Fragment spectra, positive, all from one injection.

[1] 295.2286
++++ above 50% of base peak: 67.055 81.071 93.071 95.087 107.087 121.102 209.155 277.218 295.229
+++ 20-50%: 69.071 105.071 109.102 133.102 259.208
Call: Composition C18H31O3+; not identified further. Estimated probability 1.00. tR 3.9 min.
Fragment ions: m/z 81.071 C6H9+; m/z 93.071 C7H9+; m/z 95.087 C7H11+; m/z 105.071 C8H9+ loss of C10H22O3; m/z 107.087 C8H11+ loss of C10H20O3; m/z 109.102 C8H13+ loss of C10H18O3; m/z 121.102 C9H13+ loss of C9H18O3; m/z 133.102 C10H13+ loss of C8H18O3; m/z 209.155 C13H21O2+ loss of C5H10O; m/z 259.208 C18H27O+ loss of 2 H2O; m/z 277.218 C18H29O2+ loss of H2O; m/z 295.229 C18H31O3+ precursor

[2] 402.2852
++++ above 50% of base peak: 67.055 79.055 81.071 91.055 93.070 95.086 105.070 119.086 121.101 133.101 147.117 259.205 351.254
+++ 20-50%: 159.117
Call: Ion C21H40NO6+, likely [M+NH4]+ of C21H36O6; structure open. Estimated probability 0.98. tR 4.0 min.
Fragment ions: m/z 67.055 C5H7+; m/z 79.055 C6H7+; m/z 81.071 C6H9+; m/z 91.055 C7H7+; m/z 93.070 C7H9+; m/z 95.086 C7H11+; m/z 105.070 C8H9+; m/z 119.086 C9H11+; m/z 121.101 C9H13+; m/z 133.101 C10H13+; m/z 147.117 C11H15+; m/z 159.117 C12H15+; m/z 259.205 C18H27O+ loss of C3H13NO5

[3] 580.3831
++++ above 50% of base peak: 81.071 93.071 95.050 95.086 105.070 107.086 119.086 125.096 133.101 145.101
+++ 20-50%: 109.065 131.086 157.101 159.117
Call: Ion C32H54NO8+, likely [M+NH4]+ of C32H50O8; structure open. Estimated probability 0.96. tR 4.2 min.
Fragment ions: m/z 81.071 C6H9+; m/z 93.071 C7H9+; m/z 95.050 C6H7O+; m/z 95.086 C7H11+; m/z 105.070 C8H9+; m/z 107.086 C8H11+; m/z 109.065 C7H9O+; m/z 119.086 C9H11+; m/z 125.096 C8H13O+; m/z 131.086 C10H11+; m/z 133.101 C10H13+; m/z 145.101 C11H13+; m/z 157.101 C12H13+; m/z 159.117 C12H15+

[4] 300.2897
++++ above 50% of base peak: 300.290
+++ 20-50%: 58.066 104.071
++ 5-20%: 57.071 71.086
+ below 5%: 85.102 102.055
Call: Composition C18H38NO2+; not identified further. Estimated probability 1.00. tR 4.1 min.
Chance of each structure: laurcetium, CCCCCCCCCCCC[N+](C)(C)CC(=O)OCC as [M]+ 6%; carboxymethyl-dimethyl-tetradecylazanium, CCCCCCCCCCCCCC[N+](C)(C)CC(=O)O as [M+H]+ 4%; something else 90%
Fragment ions: m/z 57.071 C4H9+; m/z 58.066 C3H8N+; m/z 71.086 C5H11+; m/z 85.102 C6H13+; m/z 104.071 C4H10NO2+ loss of C14H28; m/z 300.290 C18H38NO2+ precursor

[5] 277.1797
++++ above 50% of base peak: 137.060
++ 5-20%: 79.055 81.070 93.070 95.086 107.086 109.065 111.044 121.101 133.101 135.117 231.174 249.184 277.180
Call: Composition C17H25O3+; not identified further. Estimated probability 1.00. tR 4.1 min.
Fragment ions: m/z 79.055 C6H7+ loss of C11H18O3; m/z 81.070 C6H9+ loss of C11H16O3; m/z 93.070 C7H9+ loss of C10H16O3; m/z 95.086 C7H11+ loss of C10H14O3; m/z 107.086 C8H11+ loss of C9H14O3; m/z 109.065 C7H9O+ loss of C10H16O2; m/z 111.044 C6H7O2+ loss of C11H18O; m/z 121.101 C9H13+ loss of C8H12O3; m/z 133.101 C10H13+ loss of C7H12O3; m/z 135.117 C10H15+ loss of C7H10O3; m/z 137.060 C8H9O2+ loss of C9H16O; m/z 231.174 C16H23O+ loss of CH2O2; m/z 277.180 C17H25O3+ precursor

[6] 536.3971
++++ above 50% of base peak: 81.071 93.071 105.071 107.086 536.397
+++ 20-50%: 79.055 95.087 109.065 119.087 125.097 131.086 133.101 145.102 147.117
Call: Level 3: related to the [M+NH4]+ ion of alisol A 24-acetate, CC(=O)OC(C(O)CC(C)C1=C2CC(O)C3C4(C)CCC(=O)C(C)(C)C4CCC3(C)C2(C)CC1)C(C)(C)O, with -CH2 (-14.0157 Da). (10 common, 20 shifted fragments) Likely C31H50O6, observed as [M+NH4]+. The formula is firmer than the structure. tR 4.5 min.
Fragment ions: m/z 79.055 C6H7+; m/z 81.071 C6H9+; m/z 93.071 C7H9+; m/z 95.087 C7H11+; m/z 105.071 C8H9+; m/z 107.086 C8H11+; m/z 109.065 C7H9O+; m/z 119.087 C9H11+; m/z 125.097 C8H13O+; m/z 131.086 C10H11+; m/z 133.101 C10H13+; m/z 145.102 C11H13+; m/z 147.117 C11H15+; m/z 536.397 C31H54NO6+ precursor

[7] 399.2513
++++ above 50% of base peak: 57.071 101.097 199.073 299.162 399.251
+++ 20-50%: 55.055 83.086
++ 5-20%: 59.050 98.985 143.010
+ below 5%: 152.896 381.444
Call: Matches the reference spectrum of Tri(butoxyethyl)phosphate. Formula C18H39O7P, ion [M+H]+, structure CCCCOCCOP(=O)(OCCOCCCC)OCCOCCCC. Compound class: Organic acids and derivatives / Organic phosphoric acids and derivatives. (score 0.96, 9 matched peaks). tR 4.7 min.
Fragment ions: m/z 55.055 C4H7+; m/z 57.071 C4H9+; m/z 59.050 C3H7O+; m/z 83.086 C6H11+; m/z 98.985 H4O4P+; m/z 101.097 C6H13O+; m/z 143.010 C2H8O5P+; m/z 199.073 C6H16O5P+; m/z 299.162 C12H28O6P+ loss of C6H12O; m/z 399.251 C18H40O7P+ precursor

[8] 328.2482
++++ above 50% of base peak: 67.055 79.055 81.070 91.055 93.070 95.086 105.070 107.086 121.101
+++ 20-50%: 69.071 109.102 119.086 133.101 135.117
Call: Ion C18H34NO4+, likely [M+NH4]+ of C18H30O4; structure open. Estimated probability 0.95. tR 4.3 min.
Fragment ions: m/z 67.055 C5H7+; m/z 69.071 C5H9+; m/z 79.055 C6H7+; m/z 81.070 C6H9+; m/z 91.055 C7H7+; m/z 93.070 C7H9+; m/z 95.086 C7H11+; m/z 105.070 C8H9+; m/z 107.086 C8H11+; m/z 109.102 C8H13+; m/z 119.086 C9H11+; m/z 121.101 C9H13+; m/z 133.101 C10H13+ loss of C8H21NO4; m/z 135.117 C10H15+ loss of C8H19NO4

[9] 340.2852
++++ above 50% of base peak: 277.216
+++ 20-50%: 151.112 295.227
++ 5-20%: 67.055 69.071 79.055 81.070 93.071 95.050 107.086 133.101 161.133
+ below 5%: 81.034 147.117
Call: Composition C20H38NO3+; not identified further. Estimated probability 1.00. tR 4.7 min.
Chance of each structure for C20H34O3 [M+NH4]+: 11-(5-pentylfuran-2-yl)undecanoic acid, CCCCCc1ccc(CCCCCCCCCCC(=O)O)o1 38%; CCCc1oc(CCCCCCCCCCC(=O)O)c(C)c1C 5%; ethyl 9-(5-pentylfuran-2-yl)nonanoate, CCCCCc1ccc(CCCCCCCCC(=O)OCC)o1 4%; something else 53%
Fragment ions: m/z 67.055 C5H7+; m/z 69.071 C5H9+; m/z 79.055 C6H7+; m/z 81.034 C5H5O+; m/z 81.070 C6H9+; m/z 93.071 C7H9+; m/z 95.050 C6H7O+; m/z 107.086 C8H11+; m/z 133.101 C10H13+; m/z 147.117 C11H15+ loss of C9H23NO3; m/z 151.112 C10H15O+ loss of C10H23NO2; m/z 161.133 C12H17+ loss of C8H21NO3; m/z 277.216 C18H29O2+ loss of C2H9NO; m/z 295.227 C18H31O3+ loss of C2H7N

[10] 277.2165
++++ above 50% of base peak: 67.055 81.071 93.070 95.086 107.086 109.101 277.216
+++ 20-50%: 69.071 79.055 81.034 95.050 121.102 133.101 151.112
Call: Composition C18H29O2+; not identified further. Estimated probability 1.00. tR 4.8 min.
Fragment ions: m/z 67.055 C5H7+; m/z 69.071 C5H9+; m/z 79.055 C6H7+ loss of C12H22O2; m/z 81.034 C5H5O+ loss of C13H24O; m/z 81.071 C6H9+ loss of C12H20O2; m/z 93.070 C7H9+ loss of C11H20O2; m/z 95.050 C6H7O+ loss of C12H22O; m/z 95.086 C7H11+ loss of C11H18O2; m/z 107.086 C8H11+ loss of C10H18O2; m/z 109.101 C8H13+ loss of C10H16O2; m/z 121.102 C9H13+ loss of C9H16O2; m/z 133.101 C10H13+ loss of C8H16O2; m/z 151.112 C10H15O+ loss of C8H14O; m/z 277.216 C18H29O2+ precursor

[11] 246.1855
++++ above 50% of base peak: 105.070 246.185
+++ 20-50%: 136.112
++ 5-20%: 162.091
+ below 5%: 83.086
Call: Composition C16H24NO+; not identified further. Likely class: Benzene and substituted derivatives. Estimated probability 0.98. tR 3.9 min.
Fragment ions: m/z 83.086 C6H11+ loss of C10H13NO; m/z 105.070 C8H9+ loss of C8H15NO; m/z 136.112 C9H14N+ loss of C7H10O; m/z 162.091 C10H12NO+ loss of C6H12; m/z 246.185 C16H24NO+ precursor

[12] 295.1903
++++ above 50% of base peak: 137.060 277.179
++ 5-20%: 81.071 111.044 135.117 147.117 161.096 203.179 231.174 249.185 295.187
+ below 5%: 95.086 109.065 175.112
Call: Ion C17H27O4+, likely [M+H]+ of C17H26O4; structure open. Estimated probability 0.84. tR 4.1 min.
Fragment ions: m/z 81.071 C6H9+; m/z 95.086 C7H11+; m/z 109.065 C7H9O+ loss of C10H18O3; m/z 111.044 C6H7O2+ loss of C11H20O2; m/z 135.117 C10H15+ loss of C7H12O4; m/z 137.060 C8H9O2+ loss of C9H18O2; m/z 147.117 C11H15+ loss of C6H12O4; m/z 161.096 C11H13O+ loss of C6H14O3; m/z 175.112 C12H15O+ loss of C5H12O3; m/z 203.179 C15H23+ loss of C2H4O4; m/z 231.174 C16H23O+ loss of CH2O2 + H2O; m/z 249.185 C16H25O2+ loss of CH2O2; m/z 277.179 C17H25O3+ loss of H2O

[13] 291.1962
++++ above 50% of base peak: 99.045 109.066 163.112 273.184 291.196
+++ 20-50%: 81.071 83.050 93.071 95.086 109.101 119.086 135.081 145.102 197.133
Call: Composition C18H27O3+; not identified further. Estimated probability 1.00. tR 4.1 min.
Fragment ions: m/z 81.071 C6H9+; m/z 83.050 C5H7O+; m/z 93.071 C7H9+ loss of C11H18O3; m/z 95.086 C7H11+ loss of C11H16O3; m/z 99.045 C5H7O2+ loss of C13H20O; m/z 109.066 C7H9O+ loss of C11H18O2; m/z 109.101 C8H13+ loss of C10H14O3; m/z 119.086 C9H11+ loss of C9H16O3; m/z 135.081 C9H11O+ loss of C9H16O2; m/z 145.102 C11H13+ loss of C7H14O3; m/z 163.112 C11H15O+ loss of C7H12O2; m/z 197.133 C15H17+ loss of C3H10O3; m/z 273.184 C18H25O2+ loss of H2O; m/z 291.196 C18H27O3+ precursor

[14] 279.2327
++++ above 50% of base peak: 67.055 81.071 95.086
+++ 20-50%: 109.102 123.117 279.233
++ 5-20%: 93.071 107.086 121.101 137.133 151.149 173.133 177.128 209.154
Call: Composition C18H31O2+; not identified further. Likely class: Fatty Acyls. Estimated probability 1.00. tR 4.6 min.
Fragment ions: m/z 67.055 C5H7+; m/z 81.071 C6H9+ loss of C12H22O2; m/z 93.071 C7H9+ loss of C11H22O2; m/z 95.086 C7H11+ loss of C11H20O2; m/z 107.086 C8H11+ loss of C10H20O2; m/z 109.102 C8H13+ loss of C10H18O2; m/z 121.101 C9H13+ loss of C9H18O2; m/z 123.117 C9H15+ loss of C9H16O2; m/z 137.133 C10H17+ loss of C8H14O2; m/z 151.149 C11H19+ loss of C7H12O2; m/z 177.128 C12H17O+ loss of C6H14O; m/z 209.154 C13H21O2+ loss of C5H10; m/z 279.233 C18H31O2+ precursor

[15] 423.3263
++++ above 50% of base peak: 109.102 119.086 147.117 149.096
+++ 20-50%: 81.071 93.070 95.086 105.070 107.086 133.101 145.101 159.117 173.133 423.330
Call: Best ion formula, uncertain: C29H43O2+. Estimated probability 0.70. tR 4.1 min.
Fragment ions: m/z 81.071 C6H9+; m/z 93.070 C7H9+; m/z 95.086 C7H11+; m/z 105.070 C8H9+; m/z 107.086 C8H11+; m/z 109.102 C8H13+; m/z 119.086 C9H11+; m/z 133.101 C10H13+; m/z 145.101 C11H13+; m/z 147.117 C11H15+; m/z 149.096 C10H13O+; m/z 159.117 C12H15+; m/z 173.133 C13H17+; m/z 423.330 C29H43O2+ precursor

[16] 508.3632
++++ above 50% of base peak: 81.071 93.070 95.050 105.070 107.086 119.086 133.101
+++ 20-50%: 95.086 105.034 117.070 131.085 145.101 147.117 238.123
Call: Best ion formula, uncertain: C29H50NO6+. Estimated probability 0.78. tR 4.3 min.
Fragment ions: m/z 81.071 C6H9+; m/z 93.070 C7H9+; m/z 95.050 C6H7O+; m/z 95.086 C7H11+; m/z 105.034 C7H5O+; m/z 105.070 C8H9+; m/z 107.086 C8H11+; m/z 117.070 C9H9+; m/z 119.086 C9H11+; m/z 131.085 C10H11+; m/z 133.101 C10H13+; m/z 145.101 C11H13+; m/z 147.117 C11H15+; m/z 238.123 C16H16NO+

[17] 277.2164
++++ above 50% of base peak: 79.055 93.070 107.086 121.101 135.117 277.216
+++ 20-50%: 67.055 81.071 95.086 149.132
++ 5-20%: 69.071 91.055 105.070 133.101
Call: C18H30O3, seen as [M+H-H2O]+: FA 18:3;O. The places of the oxygens and of any double bond are not determined. (fatty acid). tR 4.2 min.
Fragment ions: m/z 67.055 C5H7+; m/z 69.071 C5H9+; m/z 79.055 C6H7+ loss of C12H22O2; m/z 81.071 C6H9+ loss of C12H20O2; m/z 91.055 C7H7+ loss of C11H22O2; m/z 93.070 C7H9+ loss of C11H20O2; m/z 95.086 C7H11+ loss of C11H18O2; m/z 105.070 C8H9+ loss of C10H20O2; m/z 107.086 C8H11+ loss of C10H18O2; m/z 121.101 C9H13+ loss of C9H16O2; m/z 133.101 C10H13+ loss of C8H16O2; m/z 135.117 C10H15+ loss of C8H14O2; m/z 149.132 C11H17+ loss of C7H12O2; m/z 277.216 C18H29O2+ precursor

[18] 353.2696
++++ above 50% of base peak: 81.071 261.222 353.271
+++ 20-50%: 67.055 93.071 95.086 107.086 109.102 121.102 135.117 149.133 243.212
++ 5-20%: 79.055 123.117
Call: Composition C21H37O4+; not identified further. Likely class: Fatty Acyls. Estimated probability 1.00. tR 4.5 min.
Fragment ions: m/z 67.055 C5H7+; m/z 79.055 C6H7+; m/z 81.071 C6H9+; m/z 93.071 C7H9+; m/z 95.086 C7H11+; m/z 107.086 C8H11+; m/z 109.102 C8H13+; m/z 121.102 C9H13+; m/z 123.117 C9H15+; m/z 135.117 C10H15+; m/z 149.133 C11H17+; m/z 243.212 C18H27+ loss of C3H10O4; m/z 261.222 C18H29O+ loss of C3H8O3; m/z 353.271 C21H37O4+ precursor

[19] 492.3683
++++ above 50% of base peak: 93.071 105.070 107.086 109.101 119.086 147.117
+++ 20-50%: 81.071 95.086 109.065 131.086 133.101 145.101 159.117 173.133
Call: Ion C29H50NO5+, likely [M+NH4]+ of C29H46O5; structure open. Estimated probability 0.92. tR 4.3 min.
Fragment ions: m/z 81.071 C6H9+; m/z 93.071 C7H9+; m/z 95.086 C7H11+; m/z 105.070 C8H9+; m/z 107.086 C8H11+; m/z 109.065 C7H9O+; m/z 109.101 C8H13+; m/z 119.086 C9H11+; m/z 131.086 C10H11+; m/z 133.101 C10H13+; m/z 145.101 C11H13+; m/z 147.117 C11H15+; m/z 159.117 C12H15+; m/z 173.133 C13H17+

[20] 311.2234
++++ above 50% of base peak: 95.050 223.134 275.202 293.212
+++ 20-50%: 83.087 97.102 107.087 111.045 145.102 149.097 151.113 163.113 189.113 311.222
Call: Composition C18H31O4+; not identified further. Estimated probability 1.00. tR 3.9 min.
Fragment ions: m/z 83.087 C6H11+; m/z 95.050 C6H7O+; m/z 97.102 C7H13+; m/z 107.087 C8H11+; m/z 111.045 C6H7O2+; m/z 145.102 C11H13+ loss of C7H18O4; m/z 149.097 C10H13O+ loss of C8H18O3; m/z 151.113 C10H15O+ loss of C8H16O3; m/z 163.113 C11H15O+ loss of C7H16O3; m/z 189.113 C9H17O4+ loss of C9H14; m/z 223.134 C13H19O3+ loss of C5H12O; m/z 275.202 C18H27O2+ loss of 2 H2O; m/z 293.212 C18H29O3+ loss of H2O; m/z 311.222 C18H31O4+ precursor

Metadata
Sample origin: Acalypha siamensis
Mass spectrometer: Q Exactive
Study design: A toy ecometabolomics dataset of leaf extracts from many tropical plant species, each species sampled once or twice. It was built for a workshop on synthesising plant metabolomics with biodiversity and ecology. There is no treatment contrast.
Material: leaves
Method: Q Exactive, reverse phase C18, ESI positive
Extract: ethyl acetate (100%)
Data set: sdiv ecometabolomics toydataset
Keywords: ecometabolomics
